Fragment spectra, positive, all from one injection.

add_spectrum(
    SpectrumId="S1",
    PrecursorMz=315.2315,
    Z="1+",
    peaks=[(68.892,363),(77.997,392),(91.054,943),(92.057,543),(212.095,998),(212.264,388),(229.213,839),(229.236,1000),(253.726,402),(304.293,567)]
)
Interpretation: Not annotated. It comes off at 24.2 min. CE 40.

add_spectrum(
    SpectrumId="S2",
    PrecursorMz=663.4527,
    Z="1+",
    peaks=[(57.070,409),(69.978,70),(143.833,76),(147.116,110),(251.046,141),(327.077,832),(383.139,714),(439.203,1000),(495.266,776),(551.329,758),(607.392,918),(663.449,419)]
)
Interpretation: Unknown. It comes off at 24.2 min. CE 40.

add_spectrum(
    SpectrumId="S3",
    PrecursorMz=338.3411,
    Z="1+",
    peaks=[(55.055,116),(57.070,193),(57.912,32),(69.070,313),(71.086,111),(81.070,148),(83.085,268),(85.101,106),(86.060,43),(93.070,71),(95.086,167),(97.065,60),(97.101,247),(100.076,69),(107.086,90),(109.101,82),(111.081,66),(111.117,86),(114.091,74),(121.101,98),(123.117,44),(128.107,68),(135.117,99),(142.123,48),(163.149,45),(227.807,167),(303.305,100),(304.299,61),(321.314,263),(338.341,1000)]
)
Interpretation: C22H43NO, seen as [M+H]+: FA 22:1 amide. The chain is known only by its carbons and double bonds. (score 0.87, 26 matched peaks). It comes off at 24.2 min. CE 40.
Peak formulas, by exact mass: 55.055 C4H7+; 57.070 C4H9+; 69.070 C5H9+; 71.086 C5H11+; 81.070 C6H9+; 83.085 C6H11+; 85.101 C6H13+; 86.060 C4H8NO+; 93.070 C7H9+; 95.086 C7H11+; 97.065 C6H9O+; 97.101 C7H13+; 100.076 C5H10NO+; 107.086 C8H11+; 109.101 C8H13+; 111.081 C7H11O+; 111.117 C8H15+; 114.091 C6H12NO+; 121.101 C9H13+; 123.117 C9H15+; 128.107 C7H14NO+; 135.117 C10H15+; 142.123 C8H16NO+; 163.149 C12H19+; 303.305 C22H39+ (H2O + NH3 lost); 321.314 C22H41O+ (NH3 lost); 338.341 C22H44NO+ (precursor)

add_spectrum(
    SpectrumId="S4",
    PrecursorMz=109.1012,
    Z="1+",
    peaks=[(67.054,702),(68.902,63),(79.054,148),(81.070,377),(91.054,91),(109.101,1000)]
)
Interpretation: Ion formula C8H13+; adduct and structure open. May be an in-source fragment. Confidence 1.00. It comes off at 24.2 min. CE 40.
Peak formulas, by exact mass: 67.054 C5H7+ (C3H6 lost); 79.054 C6H7+ (C2H6 lost); 81.070 C6H9+ (C2H4 lost); 109.101 C8H13+ (precursor)

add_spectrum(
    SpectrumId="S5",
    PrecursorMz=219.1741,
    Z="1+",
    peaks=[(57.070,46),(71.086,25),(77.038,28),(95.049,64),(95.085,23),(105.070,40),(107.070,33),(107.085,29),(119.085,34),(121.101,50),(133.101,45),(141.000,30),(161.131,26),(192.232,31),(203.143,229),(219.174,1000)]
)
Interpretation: Ion formula C15H23O+; adduct and structure open. Confidence 1.00. It comes off at 24.2 min. CE 40.
Peak formulas, by exact mass: 57.070 C4H9+; 71.086 C5H11+; 77.038 C6H5+; 95.049 C6H7O+; 95.085 C7H11+; 105.070 C8H9+; 107.085 C8H11+; 119.085 C9H11+; 121.101 C9H13+ (C6H10O lost); 133.101 C10H13+ (C5H10O lost); 161.131 C12H17+ (C3H6O lost); 203.143 C14H19O+ (CH4 lost); 219.174 C15H23O+ (precursor)

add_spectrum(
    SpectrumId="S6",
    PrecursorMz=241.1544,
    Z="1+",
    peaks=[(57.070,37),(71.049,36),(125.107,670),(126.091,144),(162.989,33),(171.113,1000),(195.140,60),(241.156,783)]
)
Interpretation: Ion formula C12H21N2O3+; adduct and structure open. Likely class: Carboxylic acids and derivatives. Confidence 0.91. It comes off at 24.2 min. CE 40.
Peak formulas, by exact mass: 125.107 C7H13N2+; 126.091 C7H12NO+; 171.113 C8H15N2O2+ (C4H6O lost); 241.156 C12H21N2O3+ (precursor)

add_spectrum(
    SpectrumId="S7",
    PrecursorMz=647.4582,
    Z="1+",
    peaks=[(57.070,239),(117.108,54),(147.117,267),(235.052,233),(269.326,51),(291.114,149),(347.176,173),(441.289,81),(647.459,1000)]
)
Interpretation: C42H64O3P+; most likely C42H63O3P as [M+H]+. No structure assigned. Confidence 0.94. It comes off at 24.2 min. CE 40.
Structure candidates for C42H63O3P [M+H]+, most likely first: Irgafos 168, CC(C)(C)c1ccc(OP(Oc2ccc(C(C)(C)C)cc2C(C)(C)C)Oc2ccc(C(C)(C)C)cc2C(C)(C)C)c(C(C)(C)C)c1, p=30%; tris(3,5-ditert-butylphenyl) phosphite, CC(C)(C)c1cc(OP(Oc2cc(C(C)(C)C)cc(C(C)(C)C)c2)Oc2cc(C(C)(C)C)cc(C(C)(C)C)c2)cc(C(C)(C)C)c1, p=7%; none of these, p=63%
Peak formulas, by exact mass: 57.070 C4H9+; 147.117 C11H15+; 235.052 C12H12O3P+; 291.114 C16H20O3P+; 347.176 C20H28O3P+; 647.459 C42H64O3P+ (precursor)

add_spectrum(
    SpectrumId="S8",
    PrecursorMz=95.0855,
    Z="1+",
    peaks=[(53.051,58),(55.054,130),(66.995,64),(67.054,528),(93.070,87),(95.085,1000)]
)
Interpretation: Ion formula C7H11+; adduct and structure open. May be an in-source fragment. Confidence 0.99. It comes off at 24.2 min. CE 40.
Peak formulas, by exact mass: 55.054 C4H7+ (C3H4 lost); 67.054 C5H7+ (C2H4 lost); 95.085 C7H11+ (precursor)

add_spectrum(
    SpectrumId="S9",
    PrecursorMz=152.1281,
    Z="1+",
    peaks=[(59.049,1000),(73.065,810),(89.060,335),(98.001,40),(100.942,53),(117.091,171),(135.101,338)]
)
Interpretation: C6H18NO3+; most likely C6H14O3 as [M+NH4]+. No structure assigned. Likely class: Organooxygen compounds. Confidence 0.96. It comes off at 24.2 min. CE 40.
Peak formulas, by exact mass: 59.049 C3H7O+ (C3H11NO2 lost); 73.065 C4H9O+ (C2H9NO2 lost); 89.060 C4H9O2+ (C2H9NO lost); 117.091 C6H13O2+ (H2O + NH3 lost); 135.101 C6H15O3+ (NH3 lost)

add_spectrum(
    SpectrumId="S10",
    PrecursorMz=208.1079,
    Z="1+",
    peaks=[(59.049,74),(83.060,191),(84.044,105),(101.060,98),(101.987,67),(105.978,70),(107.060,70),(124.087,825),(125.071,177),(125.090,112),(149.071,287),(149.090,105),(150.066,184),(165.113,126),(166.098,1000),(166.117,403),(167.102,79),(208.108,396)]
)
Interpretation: Ion formula C10H14N3O2+; adduct and structure open. Confidence 0.99. It comes off at 24.2 min. CE 40.
Peak formulas, by exact mass: 59.049 C3H7O+; 83.060 C4H7N2+; 84.044 C4H6NO+; 101.060 C5H9O2+; 107.060 C6H7N2+; 124.087 C6H10N3+ (C4H4O2 lost); 125.071 C6H9N2O+ (C4H5NO lost); 149.071 C8H9N2O+ (C2H5NO lost); 150.066 C7H8N3O+ (C3H6O lost); 166.098 C8H12N3O+ (C2H2O lost); 208.108 C10H14N3O2+ (precursor)

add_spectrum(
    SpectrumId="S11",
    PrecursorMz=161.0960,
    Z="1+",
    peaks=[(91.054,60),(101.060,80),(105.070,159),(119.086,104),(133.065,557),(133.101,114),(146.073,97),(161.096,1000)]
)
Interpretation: Ion formula C11H13O+; adduct and structure open. Confidence 1.00. It comes off at 24.2 min. CE 40.
Peak formulas, by exact mass: 91.054 C7H7+ (C4H6O lost); 105.070 C8H9+ (C3H4O lost); 119.086 C9H11+ (C2H2O lost); 133.065 C9H9O+ (C2H4 lost); 133.101 C10H13+ (CO lost); 146.073 C10H10O+•; 161.096 C11H13O+ (precursor)

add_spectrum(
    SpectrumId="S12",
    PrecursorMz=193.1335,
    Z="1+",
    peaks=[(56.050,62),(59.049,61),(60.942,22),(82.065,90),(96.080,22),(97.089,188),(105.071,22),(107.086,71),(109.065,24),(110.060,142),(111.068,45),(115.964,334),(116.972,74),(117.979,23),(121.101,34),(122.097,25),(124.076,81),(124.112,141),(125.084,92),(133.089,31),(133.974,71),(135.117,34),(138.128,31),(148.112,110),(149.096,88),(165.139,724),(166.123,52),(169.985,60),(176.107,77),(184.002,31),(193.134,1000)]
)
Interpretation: Ion formula C11H17N2O+; adduct and structure open. Confidence 0.94. It comes off at 24.3 min. CE 40.
Peak formulas, by exact mass: 56.050 C3H6N+; 59.049 C3H7O+; 82.065 C5H8N+; 107.086 C8H11+ (C3H6N2O lost); 110.060 C6H8NO+ (C5H9N lost); 121.101 C9H13+ (C2H4N2O lost); 124.076 C7H10NO+ (C4H7N lost); 124.112 C8H14N+ (C3H3NO lost); 135.117 C10H15+ (CH2N2O lost); 138.128 C9H16N+ (C2HNO lost); 148.112 C10H14N+ (CH3NO lost); 149.096 C10H13O+ (CH4N2 lost); 165.139 C10H17N2+ (CO lost); 166.123 C10H16NO+ (HCN lost); 176.107 C11H14NO+ (NH3 lost); 193.134 C11H17N2O+ (precursor)

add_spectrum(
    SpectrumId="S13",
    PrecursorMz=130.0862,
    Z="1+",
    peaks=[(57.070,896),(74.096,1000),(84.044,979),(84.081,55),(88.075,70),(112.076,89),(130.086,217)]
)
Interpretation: C6H12NO2+; most likely C6H11NO2 as [M+H]+. No structure assigned. Confidence 0.94. It comes off at 24.3 min. CE 40.
Structure candidates for C6H11NO2 [M+H]+, most likely first: Pipecolic acid, O=C(O)C1CCCCN1, p=37%; N-(2-methylpropyl)-2-oxoacetamide, CC(C)CNC(=O)C=O, p=4%; none of these, p=59%
Peak formulas, by exact mass: 57.070 C4H9+ (C2H3NO2 lost); 74.096 C4H12N+ (C2O2 lost); 84.044 C4H6NO+ (C2H6O lost); 84.081 C5H10N+ (CH2O2 lost); 88.075 C4H10NO+ (C2H2O lost); 112.076 C6H10NO+ (H2O lost); 130.086 C6H12NO2+ (precursor)

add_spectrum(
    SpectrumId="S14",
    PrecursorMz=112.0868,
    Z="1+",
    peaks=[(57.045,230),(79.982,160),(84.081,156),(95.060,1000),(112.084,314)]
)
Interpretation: C5H10N3+; most likely C5H9N3 as [M+H]+. No structure assigned. Confidence 0.96. It comes off at 24.3 min. CE 40.
Structure candidates for C5H9N3 [M+H]+, most likely first: Histamine, NCCc1c[nH]cn1, p=15%; 5-imino-3,4-dihydro-2H-pyridin-6-amine, N=C1CCCN=C1N, p=3%; none of these, p=82%
Peak formulas, by exact mass: 57.045 C2H5N2+ (C3H5N lost); 95.060 C5H7N2+ (NH3 lost)

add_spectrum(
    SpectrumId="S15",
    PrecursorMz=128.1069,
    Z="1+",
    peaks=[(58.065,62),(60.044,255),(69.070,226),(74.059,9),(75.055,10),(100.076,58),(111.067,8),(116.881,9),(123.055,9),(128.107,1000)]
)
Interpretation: Ion formula C7H14NO+; adduct and structure open. Confidence 1.00. It comes off at 24.3 min. CE 40.
Peak formulas, by exact mass: 58.065 C3H8N+ (C4H6O lost); 60.044 C2H6NO+ (C5H8 lost); 69.070 C5H9+ (C2H5NO lost); 100.076 C5H10NO+ (C2H4 lost); 128.107 C7H14NO+ (precursor)

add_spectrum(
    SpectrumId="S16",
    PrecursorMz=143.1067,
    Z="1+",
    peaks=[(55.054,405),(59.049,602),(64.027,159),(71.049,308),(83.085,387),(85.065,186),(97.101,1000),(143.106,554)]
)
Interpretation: C8H15O2+; most likely C8H14O2 as [M+H]+. No structure assigned. Confidence 0.72. It comes off at 24.3 min. CE 40.
Peak formulas, by exact mass: 55.054 C4H7+ (C4H8O2 lost); 59.049 C3H7O+ (C5H8O lost); 71.049 C4H7O+ (C4H8O lost); 83.085 C6H11+ (C2H4O2 lost); 85.065 C5H9O+ (C3H6O lost); 97.101 C7H13+ (CH2O2 lost); 143.106 C8H15O2+ (precursor)

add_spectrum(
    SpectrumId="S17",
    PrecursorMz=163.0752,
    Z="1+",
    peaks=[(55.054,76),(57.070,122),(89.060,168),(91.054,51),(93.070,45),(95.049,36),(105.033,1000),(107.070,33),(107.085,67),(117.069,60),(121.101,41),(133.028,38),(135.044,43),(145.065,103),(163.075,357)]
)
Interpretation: Ion formula C10H11O2+; adduct and structure open. Confidence 1.00. It comes off at 24.3 min. CE 40.
Structure candidates for C10H10O2 [M+H]+, most likely first: Benzoylacetone, CC(=O)CC(=O)c1ccccc1, p=18%; none of these, p=82%
Peak formulas, by exact mass: 55.054 C4H7+; 91.054 C7H7+ (C3H4O2 lost); 93.070 C7H9+ (C3H2O2 lost); 105.033 C7H5O+ (C3H6O lost); 107.085 C8H11+ (C2O2 lost); 117.069 C9H9+ (CH2O2 lost); 135.044 C8H7O2+ (C2H4 lost); 145.065 C10H9O+ (H2O lost); 163.075 C10H11O2+ (precursor)

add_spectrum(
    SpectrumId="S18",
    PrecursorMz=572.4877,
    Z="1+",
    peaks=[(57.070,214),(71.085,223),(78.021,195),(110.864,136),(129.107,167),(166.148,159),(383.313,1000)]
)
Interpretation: [M+NH4]+ of TG 30:0, C33H62O6 (rule-based lipid annotation). It comes off at 24.3 min. CE 40.
Peak formulas, by exact mass: 57.070 C4H9+; 71.085 C5H11+

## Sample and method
Mass spectrometer: Thermo Q Exactive HF-X Orbitrap
Study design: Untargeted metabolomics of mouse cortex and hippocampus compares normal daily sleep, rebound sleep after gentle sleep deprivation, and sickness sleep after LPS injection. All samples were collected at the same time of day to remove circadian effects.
Method: data-dependent MS/MS, positive mode
Run type: pooled QC
Run details: chromatography: HILIC; SeQuant ZIC- pHILIC (150 x 2.1mm,5um); material: Brain
Title: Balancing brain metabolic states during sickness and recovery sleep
